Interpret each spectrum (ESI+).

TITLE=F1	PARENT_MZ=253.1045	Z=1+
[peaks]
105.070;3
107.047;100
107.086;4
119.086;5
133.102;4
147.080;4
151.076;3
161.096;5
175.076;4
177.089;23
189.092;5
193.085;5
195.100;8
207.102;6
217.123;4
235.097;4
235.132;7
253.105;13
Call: The ion is C11H18NaO5+. This ion alone may not settle the call. (p = 0.96). Elutes at 4.7 min.

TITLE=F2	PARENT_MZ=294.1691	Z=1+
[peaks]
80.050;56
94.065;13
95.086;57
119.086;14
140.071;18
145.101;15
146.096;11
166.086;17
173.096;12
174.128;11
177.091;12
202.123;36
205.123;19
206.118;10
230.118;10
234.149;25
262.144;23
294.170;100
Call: The ion is C16H24NO4+. (p = 0.99). Elutes at 5.1 min.

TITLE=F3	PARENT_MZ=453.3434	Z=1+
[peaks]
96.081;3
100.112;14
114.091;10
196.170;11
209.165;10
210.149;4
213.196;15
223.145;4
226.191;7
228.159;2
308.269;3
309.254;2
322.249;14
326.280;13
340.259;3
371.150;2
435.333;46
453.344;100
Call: Ion C24H45N4O4+, likely [M+H]+ of C24H44N4O4; structure open. Likely class: Lactams. (p = 0.98). Elutes at 4.5 min.
Ranked candidates for C24H44N4O4 [M+H]+: O=C1CCCCCNC(=O)CCCCCNC(=O)CCCCC(=O)NCCCCCCN1 (in silico) 0.09; O=C1CCCCC(=O)NCCCCCCNC(=O)CCCCC(=O)NCCCCCCN1 0.08; O=C1CCCCCNC(=O)CCCCCNC(=O)CCCCCNC(=O)CCCCCN1 0.06; not listed 0.77

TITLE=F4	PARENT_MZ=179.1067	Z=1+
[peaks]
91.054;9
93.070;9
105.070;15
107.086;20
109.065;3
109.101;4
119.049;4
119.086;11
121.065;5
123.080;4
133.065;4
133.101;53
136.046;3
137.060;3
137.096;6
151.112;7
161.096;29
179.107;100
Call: The ion is C11H15O2+. (p = 1.00). Elutes at 4.9 min.

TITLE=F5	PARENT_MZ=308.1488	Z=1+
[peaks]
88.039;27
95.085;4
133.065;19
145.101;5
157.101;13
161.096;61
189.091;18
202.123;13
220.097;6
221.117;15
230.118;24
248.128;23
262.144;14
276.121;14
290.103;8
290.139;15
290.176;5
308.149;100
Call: The ion is C16H22NO5+. Likely class: Carboxylic acids and derivatives. (p = 0.98). Elutes at 4.4 min.

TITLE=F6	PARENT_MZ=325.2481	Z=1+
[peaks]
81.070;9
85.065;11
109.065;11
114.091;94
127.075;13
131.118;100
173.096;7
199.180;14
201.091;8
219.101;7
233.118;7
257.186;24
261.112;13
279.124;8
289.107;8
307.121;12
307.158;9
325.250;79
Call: The ion is C18H33N2O3+. (p = 1.00). Elutes at 4.2 min.

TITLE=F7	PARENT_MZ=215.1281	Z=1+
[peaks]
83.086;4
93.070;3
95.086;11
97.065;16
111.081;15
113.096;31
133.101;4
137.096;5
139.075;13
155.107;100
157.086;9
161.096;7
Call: The ion is C11H19O4+. Likely class: Keto acids and derivatives. (p = 1.00). Elutes at 4.9 min.

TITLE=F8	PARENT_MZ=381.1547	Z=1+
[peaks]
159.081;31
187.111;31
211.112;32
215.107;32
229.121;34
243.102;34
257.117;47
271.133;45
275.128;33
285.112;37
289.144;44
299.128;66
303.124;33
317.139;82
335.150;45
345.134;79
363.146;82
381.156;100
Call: Ion C19H25O8+, likely [M+H]+ of C19H24O8; structure open. (p = 0.94). Elutes at 4.7 min.

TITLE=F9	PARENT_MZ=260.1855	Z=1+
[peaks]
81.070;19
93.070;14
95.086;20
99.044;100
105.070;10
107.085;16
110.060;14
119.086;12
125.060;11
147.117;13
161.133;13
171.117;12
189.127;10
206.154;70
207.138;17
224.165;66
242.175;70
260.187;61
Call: The ion is C13H26NO4+. (p = 0.99). Elutes at 4.2 min.

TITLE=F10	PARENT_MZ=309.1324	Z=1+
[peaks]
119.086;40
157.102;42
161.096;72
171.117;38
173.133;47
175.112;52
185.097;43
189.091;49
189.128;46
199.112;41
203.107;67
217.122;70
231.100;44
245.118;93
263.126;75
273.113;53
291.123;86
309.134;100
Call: Ion C16H21O6+, likely [M+H]+ of C16H20O6; structure open. (p = 0.94). Elutes at 5.1 min.

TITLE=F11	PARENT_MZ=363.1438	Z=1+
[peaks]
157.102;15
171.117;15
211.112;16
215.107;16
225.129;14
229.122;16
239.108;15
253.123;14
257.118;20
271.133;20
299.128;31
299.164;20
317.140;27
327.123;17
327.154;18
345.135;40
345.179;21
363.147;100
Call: Unknown. Elutes at 4.8 min.

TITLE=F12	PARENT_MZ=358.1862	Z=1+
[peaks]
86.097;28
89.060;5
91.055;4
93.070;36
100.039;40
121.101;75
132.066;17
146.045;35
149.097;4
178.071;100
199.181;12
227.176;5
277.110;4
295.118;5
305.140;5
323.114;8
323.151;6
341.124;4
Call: The ion is C17H28NO7+. (p = 0.93). Elutes at 4.9 min.

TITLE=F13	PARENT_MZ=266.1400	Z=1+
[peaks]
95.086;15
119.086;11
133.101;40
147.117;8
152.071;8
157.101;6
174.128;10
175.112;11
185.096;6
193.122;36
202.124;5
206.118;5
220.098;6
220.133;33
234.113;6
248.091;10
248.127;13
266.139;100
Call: The ion is C14H20NO4+. (p = 0.99). Elutes at 4.4 min.

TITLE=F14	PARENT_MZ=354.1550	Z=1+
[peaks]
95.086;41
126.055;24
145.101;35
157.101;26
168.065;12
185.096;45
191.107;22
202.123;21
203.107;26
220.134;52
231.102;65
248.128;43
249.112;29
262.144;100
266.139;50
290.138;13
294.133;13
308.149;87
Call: The ion is C17H24NO7+. (p = 1.00). Elutes at 4.9 min.

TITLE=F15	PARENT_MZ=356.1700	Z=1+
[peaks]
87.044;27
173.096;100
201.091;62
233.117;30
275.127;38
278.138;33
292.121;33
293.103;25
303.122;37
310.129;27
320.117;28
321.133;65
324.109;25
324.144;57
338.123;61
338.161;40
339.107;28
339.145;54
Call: The ion is C17H26NO7+. (p = 0.99). Elutes at 4.3 min.

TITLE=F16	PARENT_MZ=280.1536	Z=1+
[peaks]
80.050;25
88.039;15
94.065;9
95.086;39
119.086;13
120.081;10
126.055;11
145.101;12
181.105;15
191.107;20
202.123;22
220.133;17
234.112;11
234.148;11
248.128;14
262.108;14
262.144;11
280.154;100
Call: The ion is C15H22NO4+. (p = 1.00). Elutes at 4.6 min.

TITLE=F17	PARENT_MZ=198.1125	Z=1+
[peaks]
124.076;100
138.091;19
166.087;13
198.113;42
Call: Ion C10H16NO3+, likely [M+H]+ of C10H15NO3; structure open. (p = 0.73). Elutes at 5.0 min.

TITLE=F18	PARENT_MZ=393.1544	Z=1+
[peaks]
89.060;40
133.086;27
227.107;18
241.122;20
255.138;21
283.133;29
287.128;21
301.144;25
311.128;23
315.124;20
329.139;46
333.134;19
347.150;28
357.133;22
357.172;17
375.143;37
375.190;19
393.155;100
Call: The ion is C20H25O8+. (p = 1.00). Elutes at 5.0 min.

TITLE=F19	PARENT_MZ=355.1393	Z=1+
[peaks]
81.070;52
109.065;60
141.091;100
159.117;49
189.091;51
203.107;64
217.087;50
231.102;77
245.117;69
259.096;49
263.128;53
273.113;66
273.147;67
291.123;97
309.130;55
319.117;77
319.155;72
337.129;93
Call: No annotation. Elutes at 5.1 min.

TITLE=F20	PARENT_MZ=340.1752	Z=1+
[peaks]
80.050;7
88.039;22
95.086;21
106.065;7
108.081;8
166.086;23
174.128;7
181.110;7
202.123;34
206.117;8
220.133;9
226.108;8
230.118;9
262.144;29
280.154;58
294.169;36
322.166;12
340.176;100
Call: Ion C17H26NO6+, likely [M+H]+ of C17H25NO6; structure open. Likely class: Carboxylic acids and derivatives. (p = 0.87). Elutes at 4.4 min.

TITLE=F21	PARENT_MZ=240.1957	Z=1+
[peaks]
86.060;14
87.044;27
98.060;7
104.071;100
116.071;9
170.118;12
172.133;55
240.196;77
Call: Ion C14H26NO2+, likely [M+H]+ of C14H25NO2; structure open. (p = 0.93). Elutes at 4.9 min.
Ranked candidates for C14H25NO2 [M+H]+: CC(C)=CCN(CC=C(C)C)CCCC(=O)O (in silico) 0.11; not listed 0.89

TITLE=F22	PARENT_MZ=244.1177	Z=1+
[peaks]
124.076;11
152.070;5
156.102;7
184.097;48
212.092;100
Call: Ion C11H18NO5+, likely [M+H]+ of C11H17NO5; structure open. Likely class: Carboxylic acids and derivatives. (p = 0.97). Elutes at 4.8 min.

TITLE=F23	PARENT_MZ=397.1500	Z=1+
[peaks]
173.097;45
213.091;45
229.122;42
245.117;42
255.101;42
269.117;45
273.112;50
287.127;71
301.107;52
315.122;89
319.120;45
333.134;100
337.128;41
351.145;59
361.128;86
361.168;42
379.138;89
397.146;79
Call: No annotation. Elutes at 4.5 min.

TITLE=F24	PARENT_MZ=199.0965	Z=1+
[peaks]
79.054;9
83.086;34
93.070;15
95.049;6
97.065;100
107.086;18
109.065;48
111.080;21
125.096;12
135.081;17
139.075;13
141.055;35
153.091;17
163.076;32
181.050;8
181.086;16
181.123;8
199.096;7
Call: Ion C10H15O4+, likely [M+H]+ of C10H14O4; structure open. (p = 0.97). Elutes at 4.7 min.

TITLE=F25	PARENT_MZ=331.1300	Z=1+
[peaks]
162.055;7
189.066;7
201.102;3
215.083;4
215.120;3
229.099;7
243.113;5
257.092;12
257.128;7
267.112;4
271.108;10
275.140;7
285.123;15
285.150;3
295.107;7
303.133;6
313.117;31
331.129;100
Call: The ion is C17H19N2O5+. (p = 0.99). Elutes at 5.0 min.

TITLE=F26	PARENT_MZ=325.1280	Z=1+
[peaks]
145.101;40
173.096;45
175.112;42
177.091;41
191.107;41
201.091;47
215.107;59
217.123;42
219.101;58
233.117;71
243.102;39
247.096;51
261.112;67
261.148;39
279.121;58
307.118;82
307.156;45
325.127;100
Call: Ion C16H21O7+, likely [M+H]+ of C16H20O7; structure open. (p = 0.85). Elutes at 4.8 min.

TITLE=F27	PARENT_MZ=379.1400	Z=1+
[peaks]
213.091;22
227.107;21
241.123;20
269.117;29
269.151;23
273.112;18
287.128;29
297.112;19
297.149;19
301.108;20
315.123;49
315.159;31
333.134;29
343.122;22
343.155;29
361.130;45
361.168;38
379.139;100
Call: The ion is C19H23O8+. (p = 0.98). Elutes at 4.7 min.

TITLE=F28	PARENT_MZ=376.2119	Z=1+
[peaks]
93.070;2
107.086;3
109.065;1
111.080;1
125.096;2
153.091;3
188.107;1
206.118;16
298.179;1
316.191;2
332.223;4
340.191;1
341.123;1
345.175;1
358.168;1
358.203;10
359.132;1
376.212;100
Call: The ion is C21H30NO5+. (p = 1.00). Elutes at 5.0 min.

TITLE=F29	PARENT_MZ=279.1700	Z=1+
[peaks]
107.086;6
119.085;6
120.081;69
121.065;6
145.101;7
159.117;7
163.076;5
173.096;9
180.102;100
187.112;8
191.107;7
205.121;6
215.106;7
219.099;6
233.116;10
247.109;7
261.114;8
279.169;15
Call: Ion C15H23N2O3+, likely [M+H]+ of C15H22N2O3; structure open. Likely class: Carboxylic acids and derivatives. (p = 0.94). Elutes at 4.7 min.

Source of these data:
Source given for the study: environmental samples
Acquired on: Q Exactive
Sample: method: C18 reverse phase, positive ESI, Q Exactive; material: seawater dissolved organic matter; extract: PPL solid-phase extraction, methanol elution; latitude and longitude as deposited: 34.85 N, 121.55 W
Dataset: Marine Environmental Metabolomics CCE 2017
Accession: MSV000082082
